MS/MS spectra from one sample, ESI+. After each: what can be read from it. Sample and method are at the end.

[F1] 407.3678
407.3680 999 C30H47+ (precursor)
95.0862 334 C7H11+
149.1328 233 C11H17+
109.1017 208 C8H13+
81.0707 204 C6H9+
107.0862 177 C8H11+
137.1328 175 C10H17+
187.1483 159 C14H19+
121.1016 158
163.1484 142 C12H19+
175.1484 115 C13H19+
245.2267 114 C18H29+
135.1172 113
201.1639 109 C15H21+
177.1642 102 C13H21+
161.1325 100 C12H17+
123.1172 99 C9H15+
173.1328 99 C13H17+
Assignment: Composition C30H47+; not identified further. Confidence 0.97. Retention 6.0 min.

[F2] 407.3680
407.3683 999 C30H47+ (precursor)
95.0863 492 C7H11+
81.0708 312 C6H9+
109.1019 286 C8H13+
149.1330 268 C11H17+
107.0862 238 C8H11+
121.1018 208
137.1331 195 C10H17+
69.0710 193 C5H9+
163.1487 163 C12H19+
123.1171 153 C9H15+
201.1647 145 C15H21+
135.1173 138
119.0863 137 C9H11+
187.1490 136 C14H19+
177.1645 130 C13H21+
147.1170 125
93.0709 124 C7H9+
Assignment: Composition C30H47+; not identified further. Confidence 0.97. Retention 6.0 min.

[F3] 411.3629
411.3638 999 C29H47O+ (precursor)
95.0864 857 C7H11+
175.1486 520 C13H19+
393.3527 504 C29H45+ (H2O lost)
135.1173 483
109.1020 483 C8H13+
203.1802 446 C15H23+
207.1749 436 C14H23O+
81.0708 422 C6H9+
189.1643 422 C14H21+
121.1018 400
107.0863 385 C8H11+
119.0863 354 C9H11+
161.1331 324 C12H17+
133.1018 307
177.1645 289 C13H21+
147.1172 285
163.1483 279 C12H19+
Assignment: Composition C29H47O+; not identified further. Confidence 0.99. Retention 6.1 min.
Candidates, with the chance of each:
  0.07 CC(C)=CCCC(O)C1CCC2(C)C1C(O)CC1C3(C)CCC(O)C(C)(C)C3CCC12C as [M+H-2H2O]+
  0.05 CC1(C)CCC2CCC3(C)C(=CCC4C5(C)CCC(=O)C(C)(C)C5CCC43C)C2C1 as [M+H]+
  0.88 other

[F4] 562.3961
159.0658 999 C7H11O4+
291.2690 632 C20H35O+
407.3167 243
95.0863 179 C7H11+
81.0708 168 C6H9+
67.0553 107 C5H7+
69.0709 98 C5H9+
109.1019 95 C8H13+
97.1020 95 C7H13+
83.0865 81 C6H11+
117.0553 74 C5H9O3+
57.0346 72 C3H5O+
121.1018 72
135.1172 52
273.2582 49 C20H33+
107.0864 47 C8H11+
93.0708 46 C7H9+
123.1176 46 C9H15+
Assignment: Composition C29H56NO9+; not identified further. This ion alone may not settle the call. Confidence 0.95. Retention 6.1 min.

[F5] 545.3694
159.0658 999 C7H11O4+
291.2689 617 C20H35O+
95.0865 231 C7H11+
407.3163 206 C25H43O4+
81.0708 204 C6H9+
67.0553 185 C5H7+
69.0710 150 C5H9+
83.0864 135 C6H11+
109.1018 112 C8H13+
273.2582 84 C20H33+
97.1022 84 C7H13+
57.0346 82 C3H5O+
55.0554 78 C4H7+
121.1018 77
123.1174 68 C9H15+
93.0706 64 C7H9+
117.0552 60 C5H9O3+
107.0864 55 C8H11+
Assignment: Likely formula C29H52O9 ([M+H]+, ion C29H53O9+). Confidence 0.99. Retention 6.1 min.
Candidates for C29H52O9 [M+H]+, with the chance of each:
  0.07 CCCCCCCCCCCCCCC(O)CCC(CC(=O)OC(COC(C)=O)COC(C)=O)OC(C)=O
  0.03 CCCCCCCCCCCCC(O)CCCCC(CC(=O)OC(COC(C)=O)COC(C)=O)OC(C)=O (in silico)
  0.90 other

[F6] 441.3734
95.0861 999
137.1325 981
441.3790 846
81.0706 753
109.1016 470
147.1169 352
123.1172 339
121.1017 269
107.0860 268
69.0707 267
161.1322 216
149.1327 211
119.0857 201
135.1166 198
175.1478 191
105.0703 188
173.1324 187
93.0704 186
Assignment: No annotation. Retention 6.1 min.

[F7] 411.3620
411.3646 999 C29H47O+ (precursor)
95.0865 914 C7H11+
107.0863 508 C8H11+
109.1019 508 C8H13+
119.0865 507 C9H11+
175.1491 500 C13H19+
135.1168 486
207.1760 466 C14H23O+
189.1642 421 C14H21+
393.3555 419
121.1017 415
81.0708 408 C6H9+
203.1806 401 C15H23+
147.1171 380
133.1015 366
149.1330 366 C11H17+
161.1329 304 C12H17+
123.1173 294 C9H15+
Assignment: Composition C29H47O+; not identified further. Likely class: Prenol lipids. Confidence 1.00. Retention 6.1 min.

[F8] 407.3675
407.3684 999 C30H47+ (precursor)
95.0861 617 C7H11+
109.1016 440 C8H13+
81.0706 358 C6H9+
137.1326 298 C10H17+
161.1331 274 C12H17+
121.1019 251
123.1170 239 C9H15+
107.0863 231 C8H11+
159.1169 226 C12H15+
119.0856 219 C9H11+
133.1014 194
145.1014 185 C11H13+
149.1328 171 C11H17+
227.1800 169 C17H23+
93.0706 161 C7H9+
187.1487 159 C14H19+
147.1170 157
Assignment: Composition C30H47+; not identified further. Confidence 0.97. Retention 6.1 min.

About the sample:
Sample origin: Cerbera manghas
MS platform: Q Exactive
This injection: material: leaves; method: Q Exactive, reverse phase C18, ESI positive; extract: ethyl acetate (100%)
Data set: sdiv ecometabolomics toydataset
Tags: ecometabolomics
Repository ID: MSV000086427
